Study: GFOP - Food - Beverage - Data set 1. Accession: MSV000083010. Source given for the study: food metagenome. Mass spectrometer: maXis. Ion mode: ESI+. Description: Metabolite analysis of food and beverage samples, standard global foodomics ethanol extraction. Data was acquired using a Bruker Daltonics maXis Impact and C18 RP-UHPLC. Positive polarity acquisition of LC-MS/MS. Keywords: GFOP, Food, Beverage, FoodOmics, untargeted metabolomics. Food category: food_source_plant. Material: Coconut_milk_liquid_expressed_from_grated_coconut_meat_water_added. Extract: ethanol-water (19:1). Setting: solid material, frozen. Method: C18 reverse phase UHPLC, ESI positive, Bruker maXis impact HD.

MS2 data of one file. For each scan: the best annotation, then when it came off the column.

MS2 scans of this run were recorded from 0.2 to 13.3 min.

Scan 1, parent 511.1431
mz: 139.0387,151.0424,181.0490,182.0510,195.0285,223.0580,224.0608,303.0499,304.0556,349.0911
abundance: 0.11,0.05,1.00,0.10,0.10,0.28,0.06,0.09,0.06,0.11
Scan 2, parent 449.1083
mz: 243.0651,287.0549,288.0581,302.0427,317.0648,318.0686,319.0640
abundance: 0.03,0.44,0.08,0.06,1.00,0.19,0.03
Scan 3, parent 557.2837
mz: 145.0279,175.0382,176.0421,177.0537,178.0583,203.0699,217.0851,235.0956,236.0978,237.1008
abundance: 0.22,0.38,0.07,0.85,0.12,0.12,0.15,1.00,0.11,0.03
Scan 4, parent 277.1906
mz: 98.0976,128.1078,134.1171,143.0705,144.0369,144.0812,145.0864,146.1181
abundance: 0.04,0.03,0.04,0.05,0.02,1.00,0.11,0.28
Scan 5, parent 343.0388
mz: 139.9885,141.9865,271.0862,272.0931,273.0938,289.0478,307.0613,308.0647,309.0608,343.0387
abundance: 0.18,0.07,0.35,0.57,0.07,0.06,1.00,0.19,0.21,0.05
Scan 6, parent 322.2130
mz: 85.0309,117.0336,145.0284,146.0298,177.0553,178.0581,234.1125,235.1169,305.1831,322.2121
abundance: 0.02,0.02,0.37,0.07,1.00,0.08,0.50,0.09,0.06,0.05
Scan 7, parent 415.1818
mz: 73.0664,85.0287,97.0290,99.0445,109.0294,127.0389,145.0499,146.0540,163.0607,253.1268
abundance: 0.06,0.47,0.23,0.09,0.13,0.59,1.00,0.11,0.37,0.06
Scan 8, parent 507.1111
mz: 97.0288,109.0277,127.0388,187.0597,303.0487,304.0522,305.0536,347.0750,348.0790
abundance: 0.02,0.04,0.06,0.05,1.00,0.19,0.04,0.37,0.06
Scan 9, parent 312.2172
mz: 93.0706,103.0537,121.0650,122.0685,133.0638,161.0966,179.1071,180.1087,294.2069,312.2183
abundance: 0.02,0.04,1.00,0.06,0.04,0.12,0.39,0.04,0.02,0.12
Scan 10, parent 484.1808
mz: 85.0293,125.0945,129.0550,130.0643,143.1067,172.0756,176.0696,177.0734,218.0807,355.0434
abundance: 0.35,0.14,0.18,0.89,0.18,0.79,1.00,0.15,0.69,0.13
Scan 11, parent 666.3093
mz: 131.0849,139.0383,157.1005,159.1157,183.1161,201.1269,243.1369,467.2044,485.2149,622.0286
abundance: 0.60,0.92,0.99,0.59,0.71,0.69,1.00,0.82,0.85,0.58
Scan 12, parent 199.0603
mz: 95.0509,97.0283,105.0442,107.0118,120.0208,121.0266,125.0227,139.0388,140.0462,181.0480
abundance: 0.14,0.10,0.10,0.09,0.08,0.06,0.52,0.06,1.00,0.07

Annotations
1 (511.1431): Likely formula C23H26O13 ([M+H]+, ion C23H27O13+). Elutes at 3.6 min.
Candidates for C23H26O13 [M+H]+, with the chance of each: COc1cc(C(=O)C(=Cc2c(O)cc(O)cc2O)OC2OC(CO)C(O)C(O)C2O)cc(OC)c1O (10%) | something else (90%)
Fragment ions: 349.0911: C17H17O8+ | 303.0499: C15H11O7+ | 223.0580: C11H11O5+ | 195.0285: C9H7O5+ | 181.0490: C9H9O4+ | 139.0387: C7H7O3+
2 (449.1083): The ion is C21H21O11+. Estimated probability 1.00. Elutes at 3.1 min.
Fragment ions: 317.0648: C16H13O7+ | 287.0549: C15H11O6+
3 (557.2837): The ion is C30H41N2O8+. Estimated probability 0.91. Elutes at 4.8 min.
Fragment ions: 235.0956: C13H15O4+ | 217.0851: C13H13O3+ | 203.0699: C12H11O3+ | 177.0537: C10H9O3+ | 175.0382: C10H7O3+ | 145.0279: C9H5O2+
4 (277.1906): Likely formula C16H24N2O2 ([M+H]+, ion C16H25N2O2+). Elutes at 3.2 min.
Fragment ions: 146.1181: C7H16NO2+ | 144.0812: C10H10N+
5 (343.0388): Putatively Boscalid (C18H12Cl2N2O, [M+H]+): O=C(Nc1ccccc1-c1ccc(Cl)cc1)c1cccnc1Cl. Elutes at 6.2 min.
Fragment ions: 343.0387: C18H13Cl2N2O+ precursor | 307.0613: C18H12ClN2O+ (HCl lost) | 139.9885: C6H3ClNO+ (piece *C(=O)c1cccnc1Cl)
6 (322.2130): Likely formula C17H27N3O3 ([M+H]+, ion C17H28N3O3+). Elutes at 0.8 min.
Candidates for C17H27N3O3 [M+H]+, with the chance of each: COc1cc(C=CC(=O)NCCCCNCCCN)ccc1O (36%) | COc1cc(C=CC(=O)NCCCNCCCCN)ccc1O (in silico) (13%) | something else (51%)
Fragment ions: 322.2121: C17H28N3O3+ precursor | 305.1831: C17H25N2O3+ (NH3 lost) | 234.1125: C13H16NO3+ (C4H12N2 lost) | 177.0553: C10H9O3+ | 145.0284: C9H5O2+
7 (415.1818): Likely formula C16H30O12 ([M+H]+, ion C16H31O12+). Elutes at 0.4 min.
Fragment ions: 253.1268: C10H21O7+ | 163.0607: C6H11O5+ | 145.0499: C6H9O4+ | 127.0389: C6H7O3+ | 109.0294: C6H5O2+ | 99.0445: C5H7O2+ | 97.0290: C5H5O2+ | 85.0287: C4H5O2+ | 73.0664: C4H9O+
8 (507.1111): C23H22O13, [M+H]+: Quercetin-3-O-glucosyl-6''-acetate or an isomer (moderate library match). CC(=O)OCC1OC(Oc2c(-c3ccc(O)c(O)c3)oc3cc(O)cc(O)c3c2=O)C(O)C(O)C1O. Elutes at 4.1 min.
Fragment ions: 303.0487: C15H11O7+ | 187.0597: C8H11O5+ | 127.0388: C6H7O3+ | 109.0277: C6H5O2+ | 97.0288: C5H5O2+
9 (312.2172): Best ion formula, uncertain: C17H30NO4+. Elutes at 3.0 min.
Fragment ions: 312.2183: C17H30NO4+ precursor | 179.1071: C11H15O2+ | 161.0966: C11H13O+ | 121.0650: C8H9O+
10 (484.1808): Likely formula C22H29NO11 ([M+H]+, ion C22H30NO11+). Elutes at 3.3 min.
Candidates for C22H29NO11 [M+H]+, with the chance of each: CC1OC(OCC2OC(n3cc(CC(=O)O)c4ccccc43)C(O)C(O)C2O)C(O)C(O)C1O (27%) | CC1OC(OC2C(O)C(O)C(CO)OC2n2cc(CC(=O)O)c3ccccc32)C(O)C(O)C1O (in silico) (8%) | something else (65%)
Fragment ions: 218.0807: C12H12NO3+ | 176.0696: C10H10NO2+ | 172.0756: C11H10NO+ | 143.1067: C8H15O2+ | 130.0643: C9H8N+ | 129.0550: C6H9O3+ | 125.0945: C8H13O+ | 85.0293: C4H5O2+
11 (666.3093): Level 3: C33H47NO13 | [M+H]+ | Natamycin or isomer | CC1CC=CC=CC=CC=CC(OC2OC(C)C(O)C(N)C2O)CC2OC(O)(CC(O)CC3OC3C=CC(=O)O1)CC(O)C2C(=O)O. Elutes at 4.9 min.
Fragment ions: 485.2149: C27H33O8+ | 243.1369: C16H19O2+ | 201.1269: C14H17O+ | 183.1161: C14H15+ | 159.1157: C12H15+ | 157.1005: C12H13+ | 139.0383: C7H7O3+ | 131.0849: C10H11+
12 (199.0603): [M+H]+ of C9H10O5. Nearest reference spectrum Syringic acid, COc1cc(C(=O)O)cc(OC)c1O; the fit is partial, so an isomer is as likely. Elutes at 2.7 min.
Fragment ions: 181.0480: C9H9O4+ (H2O lost) | 125.0227: C6H5O3+ (C3H6O2 lost) | 121.0266: C7H5O2+ (C2H6O3 lost) | 97.0283: C5H5O2+ | 95.0509: C6H7O+
